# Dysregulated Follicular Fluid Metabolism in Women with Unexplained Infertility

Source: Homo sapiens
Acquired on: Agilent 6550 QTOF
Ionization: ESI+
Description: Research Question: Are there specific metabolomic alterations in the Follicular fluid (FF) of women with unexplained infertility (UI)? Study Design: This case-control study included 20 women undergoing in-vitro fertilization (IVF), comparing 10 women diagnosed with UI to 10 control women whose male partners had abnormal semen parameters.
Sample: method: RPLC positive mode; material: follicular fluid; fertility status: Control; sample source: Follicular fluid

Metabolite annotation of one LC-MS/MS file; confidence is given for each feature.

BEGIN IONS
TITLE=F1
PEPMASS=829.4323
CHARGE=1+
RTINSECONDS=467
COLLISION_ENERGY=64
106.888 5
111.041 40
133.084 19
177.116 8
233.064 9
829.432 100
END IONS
No annotation.

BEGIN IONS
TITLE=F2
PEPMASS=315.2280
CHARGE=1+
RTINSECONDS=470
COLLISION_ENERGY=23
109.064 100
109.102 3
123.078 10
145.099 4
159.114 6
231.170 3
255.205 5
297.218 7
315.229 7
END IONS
The ion is C21H31O2+. May be an in-source fragment.
Peaks: 109.064 = C7H9O+; 297.218 = C21H29O+; 315.229 = C21H31O2+ (precursor)

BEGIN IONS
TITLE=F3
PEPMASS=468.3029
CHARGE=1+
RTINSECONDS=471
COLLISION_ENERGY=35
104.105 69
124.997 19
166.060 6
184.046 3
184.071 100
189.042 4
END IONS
lysophosphatidylcholine; LPC 14:0; C22H46NO7P; [M+H]+. The spectrum gives chain length, not branching or attachment site.
Peaks: 104.105 = C5H14NO+; 184.071 = C5H15NO4P+

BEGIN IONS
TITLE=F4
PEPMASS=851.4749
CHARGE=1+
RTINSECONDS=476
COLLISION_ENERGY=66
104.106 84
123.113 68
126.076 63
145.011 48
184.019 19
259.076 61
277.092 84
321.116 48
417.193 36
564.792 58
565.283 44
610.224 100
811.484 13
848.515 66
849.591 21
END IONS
Unassigned.

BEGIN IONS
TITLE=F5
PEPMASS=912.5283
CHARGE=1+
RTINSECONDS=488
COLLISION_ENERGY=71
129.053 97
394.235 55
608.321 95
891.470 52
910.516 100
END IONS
No annotation.

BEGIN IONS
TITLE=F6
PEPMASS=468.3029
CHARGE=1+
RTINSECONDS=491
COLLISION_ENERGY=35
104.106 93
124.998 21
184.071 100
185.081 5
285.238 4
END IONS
lysophosphatidylcholine; LPC 14:0; C22H46NO7P; [M+H]+.
Peaks: 104.106 = C5H14NO+; 184.071 = C5H15NO4P+

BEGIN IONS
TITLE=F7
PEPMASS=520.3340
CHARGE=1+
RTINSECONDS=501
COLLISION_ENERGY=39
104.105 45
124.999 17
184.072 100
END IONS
Fragments are those of a lysophosphatidylcholine. Mass fits LPC 18:2, C26H50NO7P, as [M+H]+.
Peaks: 104.105 = C5H14NO+; 124.999 = C2H6O4P+; 184.072 = C5H15NO4P+

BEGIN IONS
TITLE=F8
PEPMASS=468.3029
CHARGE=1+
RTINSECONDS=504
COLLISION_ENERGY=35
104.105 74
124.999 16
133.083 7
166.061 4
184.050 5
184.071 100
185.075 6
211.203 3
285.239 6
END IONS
Level 3: LPC 14:0 | C22H46NO7P | [M+H]+.
Peaks: 104.105 = C5H14NO+; 124.999 = C2H6O4P+; 166.061 = C5H13NO3P+; 184.071 = C5H15NO4P+; 285.239 = C17H33O3+

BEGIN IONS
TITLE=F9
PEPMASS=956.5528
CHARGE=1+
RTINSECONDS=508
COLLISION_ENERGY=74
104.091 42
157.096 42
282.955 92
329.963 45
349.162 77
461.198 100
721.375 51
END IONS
Unknown.

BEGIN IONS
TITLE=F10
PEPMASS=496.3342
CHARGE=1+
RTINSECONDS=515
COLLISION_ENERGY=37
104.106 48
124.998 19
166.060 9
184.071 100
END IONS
lysophosphatidylcholine; LPC 16:0; C24H50NO7P; [M+H]+.
Peaks: 104.106 = C5H14NO+; 124.998 = C2H6O4P+; 184.071 = C5H15NO4P+

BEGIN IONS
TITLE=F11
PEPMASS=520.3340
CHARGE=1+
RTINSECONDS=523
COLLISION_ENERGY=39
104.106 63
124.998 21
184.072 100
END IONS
LPC 18:2, C26H50NO7P, [M+H]+; lysophosphatidylcholine by its class-specific fragments.
Peaks: 104.106 = C5H14NO+; 124.998 = C2H6O4P+; 184.072 = C5H15NO4P+

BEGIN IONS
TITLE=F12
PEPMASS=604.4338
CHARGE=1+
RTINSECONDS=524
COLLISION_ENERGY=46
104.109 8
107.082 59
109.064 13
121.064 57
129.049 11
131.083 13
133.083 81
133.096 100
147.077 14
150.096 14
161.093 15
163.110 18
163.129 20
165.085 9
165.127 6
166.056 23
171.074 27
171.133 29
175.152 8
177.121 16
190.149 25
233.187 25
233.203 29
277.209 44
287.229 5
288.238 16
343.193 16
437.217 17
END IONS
No confident match or formula.

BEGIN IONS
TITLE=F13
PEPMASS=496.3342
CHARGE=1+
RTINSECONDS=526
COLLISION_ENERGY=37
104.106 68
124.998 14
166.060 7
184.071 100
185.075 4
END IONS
Level 3: LPC 16:0 | C24H50NO7P | [M+H]+.
Peaks: 104.106 = C5H14NO+; 124.998 = C2H6O4P+; 184.071 = C5H15NO4P+

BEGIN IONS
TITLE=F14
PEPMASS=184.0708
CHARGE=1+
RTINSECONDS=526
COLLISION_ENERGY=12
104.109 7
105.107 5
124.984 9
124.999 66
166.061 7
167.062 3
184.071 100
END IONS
The ion is C5H15NO4P+. May be an in-source fragment.
Peaks: 124.999 = C2H6O4P+; 166.061 = C5H13NO3P+; 184.071 = C5H15NO4P+ (precursor)

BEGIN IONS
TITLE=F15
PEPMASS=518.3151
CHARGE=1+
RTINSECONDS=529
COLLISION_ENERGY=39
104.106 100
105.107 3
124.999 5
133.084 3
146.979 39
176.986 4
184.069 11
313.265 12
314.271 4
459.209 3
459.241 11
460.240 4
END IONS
Lipid LPC 16:0 (C24H50NO7P, [M+Na]+); chains and positions are not fixed.
Peaks: 104.106 = C5H14NO+

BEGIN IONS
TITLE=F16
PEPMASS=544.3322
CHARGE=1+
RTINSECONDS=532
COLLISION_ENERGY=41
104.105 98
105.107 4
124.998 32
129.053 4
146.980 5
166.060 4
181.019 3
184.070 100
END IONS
The ion is C26H52NNaO7P+. This ion alone may not settle the call.
Peaks: 104.105 = C5H14NO+; 146.980 = C2H5NaO4P+; 184.070 = C9H12O4+•

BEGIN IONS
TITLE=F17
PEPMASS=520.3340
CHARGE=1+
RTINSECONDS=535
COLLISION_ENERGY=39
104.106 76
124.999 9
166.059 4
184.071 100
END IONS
[M+H]+ of LPC 18:2, C26H50NO7P (rule-based lipid annotation).
Peaks: 104.106 = C5H14NO+; 124.999 = C2H6O4P+; 184.071 = C5H15NO4P+

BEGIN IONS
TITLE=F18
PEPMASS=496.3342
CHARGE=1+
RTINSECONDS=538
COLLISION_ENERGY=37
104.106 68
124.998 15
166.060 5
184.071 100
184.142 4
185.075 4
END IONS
LPC 16:0, C24H50NO7P, [M+H]+; lysophosphatidylcholine by its class-specific fragments.
Peaks: 104.106 = C5H14NO+; 124.998 = C2H6O4P+; 166.060 = C5H13NO3P+; 184.071 = C5H15NO4P+
